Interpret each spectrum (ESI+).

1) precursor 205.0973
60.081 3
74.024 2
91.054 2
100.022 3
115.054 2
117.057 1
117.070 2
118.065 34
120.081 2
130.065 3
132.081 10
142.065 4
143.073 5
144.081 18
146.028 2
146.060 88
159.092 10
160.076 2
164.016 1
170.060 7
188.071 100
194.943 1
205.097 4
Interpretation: Losses: H3N (ammonia) to 188.071. C11H12N2O2, seen as [M+H]+. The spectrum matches Tryptophan, NC(Cc1c[nH]c2ccccc12)C(=O)O (MSI level 2). Compound class: Organoheterocyclic compounds / Indoles and derivatives. Observed at 102 s.

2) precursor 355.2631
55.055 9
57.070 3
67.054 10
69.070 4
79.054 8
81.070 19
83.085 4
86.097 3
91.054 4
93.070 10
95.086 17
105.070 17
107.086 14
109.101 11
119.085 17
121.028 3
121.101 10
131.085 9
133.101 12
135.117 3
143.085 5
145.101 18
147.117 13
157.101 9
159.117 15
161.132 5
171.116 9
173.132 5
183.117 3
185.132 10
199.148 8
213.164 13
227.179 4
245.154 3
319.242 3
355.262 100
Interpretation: Assigned ions: 159.117 C12H15+, 145.101 C11H13+, 119.085 C9H11+, 105.070 C8H9+, 95.086 C7H11+, 81.070 C6H9+. The ion is best explained as C24H35O2+. Observed at 111 s.

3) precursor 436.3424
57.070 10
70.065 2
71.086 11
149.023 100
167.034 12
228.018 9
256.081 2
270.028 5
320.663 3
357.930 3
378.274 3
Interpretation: Assigned ions: 167.034 C8H7O4+, 149.023 C8H5O3+. Ion C26H46NO4+, likely [M+NH4]+ of C26H42O4; structure open. Class: Benzene and substituted derivatives. Observed at 110 s.

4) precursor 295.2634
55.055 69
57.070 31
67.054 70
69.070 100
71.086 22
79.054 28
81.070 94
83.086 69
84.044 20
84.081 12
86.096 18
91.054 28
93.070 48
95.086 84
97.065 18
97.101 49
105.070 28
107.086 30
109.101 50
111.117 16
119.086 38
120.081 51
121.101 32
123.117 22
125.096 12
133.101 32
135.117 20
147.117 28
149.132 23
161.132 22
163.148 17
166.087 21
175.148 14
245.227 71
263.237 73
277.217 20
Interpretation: Unassigned. Observed at 109 s.

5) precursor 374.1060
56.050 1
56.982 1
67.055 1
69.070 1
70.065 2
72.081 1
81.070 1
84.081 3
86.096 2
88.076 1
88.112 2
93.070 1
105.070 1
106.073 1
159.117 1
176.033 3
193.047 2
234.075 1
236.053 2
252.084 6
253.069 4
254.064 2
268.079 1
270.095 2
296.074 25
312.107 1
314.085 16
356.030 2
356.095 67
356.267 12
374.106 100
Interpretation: Fragment formulas: 356.095 C13H19NNaO9+, 296.074 C11H15NNaO7+. Level 3: related to the [M+Na]+ ion of N-acetylneuraminate, CC(=O)NC1C(O)CC(O)(C(=O)O)OC1C(O)C(O)CO, with +C2H2O (+42.0106 Da). (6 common, 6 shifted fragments) That gives C13H21NO10 ([M+Na]+). The scaffold is a hypothesis. Observed at 119 s.

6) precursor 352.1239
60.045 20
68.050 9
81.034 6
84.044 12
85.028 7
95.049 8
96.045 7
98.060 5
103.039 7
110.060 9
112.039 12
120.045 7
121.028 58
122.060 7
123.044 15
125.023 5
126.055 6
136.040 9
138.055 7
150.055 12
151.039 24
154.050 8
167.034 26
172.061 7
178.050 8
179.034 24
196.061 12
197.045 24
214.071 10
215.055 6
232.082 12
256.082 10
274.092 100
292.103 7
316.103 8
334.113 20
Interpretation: Fragment formulas: 274.092 C11H16NO7+, 167.034 C8H7O4+, 151.039 C8H7O3+, 121.028 C7H5O2+. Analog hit: Aceneuramic acid | CC(=O)NC(C(O)CC(=O)C(=O)O)C(O)C(O)C(O)CO | [M+H]+ | delta +42.0106 | +C2H2O. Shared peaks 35, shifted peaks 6. Likely C13H21NO10, observed as [M+H]+. Probably an acetyl group added; the site is not known. Observed at 104 s.

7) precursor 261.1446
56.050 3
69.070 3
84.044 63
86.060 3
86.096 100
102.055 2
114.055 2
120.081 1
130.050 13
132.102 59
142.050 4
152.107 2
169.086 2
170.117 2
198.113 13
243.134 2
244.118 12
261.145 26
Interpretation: Characteristic ions: 86.096 leucine/isoleucine immonium. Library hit: gamma-Glutamylleucine; C11H20N2O5; [M+H]+; CC(C)CC(NC(=O)CCC(N)C(=O)O)C(=O)O. Stereochemistry is not determined. Belongs to Organic acids and derivatives > Carboxylic acids and derivatives. Observed at 103 s.

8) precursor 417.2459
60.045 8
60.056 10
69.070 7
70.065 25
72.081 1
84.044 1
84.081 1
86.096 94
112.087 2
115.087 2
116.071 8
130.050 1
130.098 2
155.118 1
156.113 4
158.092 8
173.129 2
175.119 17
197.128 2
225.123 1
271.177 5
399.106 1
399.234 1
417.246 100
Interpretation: Main product ions: 175.119 C6H15N4O2+, 86.096 C5H12N+, 70.065 C4H8N+. Ion C17H33N6O6+, likely [M+H]+ of C17H32N6O6; structure open. Class: Polypeptides. Observed at 112 s.

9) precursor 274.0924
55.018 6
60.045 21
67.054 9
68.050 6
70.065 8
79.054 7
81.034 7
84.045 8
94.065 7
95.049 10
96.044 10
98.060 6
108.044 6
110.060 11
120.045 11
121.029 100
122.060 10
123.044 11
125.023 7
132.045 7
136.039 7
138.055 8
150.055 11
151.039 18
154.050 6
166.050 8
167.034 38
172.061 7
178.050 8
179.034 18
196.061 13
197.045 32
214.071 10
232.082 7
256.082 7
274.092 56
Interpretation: Fragment formulas: 197.045 C9H9O5+, 167.034 C8H7O4+, 121.029 C7H5O2+. Composition C11H16NO7+; not identified further. Observed at 121 s.

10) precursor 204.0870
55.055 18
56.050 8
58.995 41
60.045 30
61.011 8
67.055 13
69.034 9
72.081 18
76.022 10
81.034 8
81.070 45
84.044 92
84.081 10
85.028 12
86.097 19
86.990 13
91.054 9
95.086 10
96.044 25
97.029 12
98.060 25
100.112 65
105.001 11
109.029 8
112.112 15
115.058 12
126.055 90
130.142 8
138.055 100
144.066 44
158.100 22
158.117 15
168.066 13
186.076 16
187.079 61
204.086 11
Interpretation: Peaks explained: 138.055 C7H8NO2+, 126.055 C6H8NO2+, 84.044 C4H6NO+, 81.070 C6H9+. Composition C8H14NO5+; not identified further. Observed at 159 s.

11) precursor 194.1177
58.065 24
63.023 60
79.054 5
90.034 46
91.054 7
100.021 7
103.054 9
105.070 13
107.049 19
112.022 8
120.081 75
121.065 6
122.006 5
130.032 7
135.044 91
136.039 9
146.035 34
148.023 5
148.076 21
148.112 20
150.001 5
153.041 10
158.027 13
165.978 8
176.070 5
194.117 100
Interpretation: Main product ions: 135.044 C8H7O2+, 120.081 C8H10N+, 63.023 C5H3+. Composition C11H16NO2+; not identified further. Observed at 154 s.

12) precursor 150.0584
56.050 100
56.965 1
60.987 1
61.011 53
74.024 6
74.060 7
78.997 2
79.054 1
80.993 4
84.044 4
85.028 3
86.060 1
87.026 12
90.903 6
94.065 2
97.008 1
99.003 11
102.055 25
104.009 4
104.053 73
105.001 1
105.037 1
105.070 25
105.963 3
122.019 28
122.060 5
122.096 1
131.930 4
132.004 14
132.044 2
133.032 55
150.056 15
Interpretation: Losses: H3N (ammonia) to 133.032, CH2O2 (formic acid (or H2O + CO)) to 104.053. Methionine, C5H11NO2S, [M+H]+, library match (level 2). SMILES CSCCC(N)C(=O)O Isomers are not excluded. Observed at 114 s.

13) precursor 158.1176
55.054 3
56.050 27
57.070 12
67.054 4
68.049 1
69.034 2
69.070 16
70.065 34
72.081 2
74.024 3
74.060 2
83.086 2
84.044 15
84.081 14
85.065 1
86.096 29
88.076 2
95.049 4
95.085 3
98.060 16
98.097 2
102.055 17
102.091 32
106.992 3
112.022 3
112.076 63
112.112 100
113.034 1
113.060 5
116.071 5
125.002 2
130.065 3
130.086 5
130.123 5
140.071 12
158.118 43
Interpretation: Assigned ions: 112.112 C7H14N+, 112.076 C6H10NO+, 102.091 C5H12NO+, 86.096 C5H12N+, 70.065 C4H8N+, 56.050 C3H6N+. Composition C8H16NO2+; not identified further. Observed at 167 s.

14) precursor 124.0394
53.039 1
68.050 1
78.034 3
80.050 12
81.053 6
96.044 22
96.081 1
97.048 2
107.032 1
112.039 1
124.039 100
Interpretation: Losses: CO (carbon monoxide) to 96.044, CO2 (carbon dioxide) to 80.050, CH2O2 (formic acid (or H2O + CO)) to 78.034. Level 2: nicotinic acid | C6H5NO2 | [M+H]+ | O=C(O)c1cccnc1 Alternative with the same formula: Isonicotinic acid (O=C(O)c1ccncc1). Observed at 111 s.

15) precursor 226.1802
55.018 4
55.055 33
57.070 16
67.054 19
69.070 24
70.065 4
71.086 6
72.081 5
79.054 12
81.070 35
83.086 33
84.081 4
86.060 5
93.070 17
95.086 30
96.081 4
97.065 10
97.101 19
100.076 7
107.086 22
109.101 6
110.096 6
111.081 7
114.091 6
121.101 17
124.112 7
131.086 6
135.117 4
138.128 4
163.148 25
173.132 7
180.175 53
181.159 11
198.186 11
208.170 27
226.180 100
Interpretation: Fragment formulas: 180.175 C12H22N+, 163.148 C12H19+, 95.086 C7H11+, 83.086 C6H11+, 81.070 C6H9+, 55.055 C4H7+. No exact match. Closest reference: FA 13:1;O2 ([M+H-H2O]+ 227.1642), shifted by -0.9840 (+HN -O). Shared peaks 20, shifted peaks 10. That gives C13H24NO2+. Likely change: O replaced by NH (such as acid to amide). Treat the relationship as a lead only. Observed at 155 s.

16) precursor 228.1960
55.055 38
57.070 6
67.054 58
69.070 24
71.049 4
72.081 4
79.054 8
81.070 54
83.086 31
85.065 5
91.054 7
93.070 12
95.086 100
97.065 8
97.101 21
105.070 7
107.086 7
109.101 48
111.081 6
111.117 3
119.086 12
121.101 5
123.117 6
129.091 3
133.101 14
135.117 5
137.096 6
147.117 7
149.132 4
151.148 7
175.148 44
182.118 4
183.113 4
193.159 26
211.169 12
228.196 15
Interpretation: Peaks explained: 95.086 C7H11+, 67.054 C5H7+. Best ion formula, uncertain: C13H26NO2+. Class: Fatty Acyls. Observed at 160 s.

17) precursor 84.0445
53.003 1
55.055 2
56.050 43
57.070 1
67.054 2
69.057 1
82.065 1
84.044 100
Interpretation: Composition C4H6NO+; not identified further. May be an in-source fragment. Observed at 115 s.

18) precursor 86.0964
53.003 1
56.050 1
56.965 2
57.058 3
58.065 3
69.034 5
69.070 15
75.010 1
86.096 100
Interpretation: Composition C5H12N+; not identified further. Observed at 98 s.

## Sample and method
Species: Mus musculus
Mass spectrometer: Q Exactive
Material: small intestine tissue
Setting: ileum
Distance from anus: 15 cm
Treatment: uninfected control
Method: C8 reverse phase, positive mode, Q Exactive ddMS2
Time: 89 days post infection
Health: healthy
Project: Mice GIMap Small-Intestine Positive
Repository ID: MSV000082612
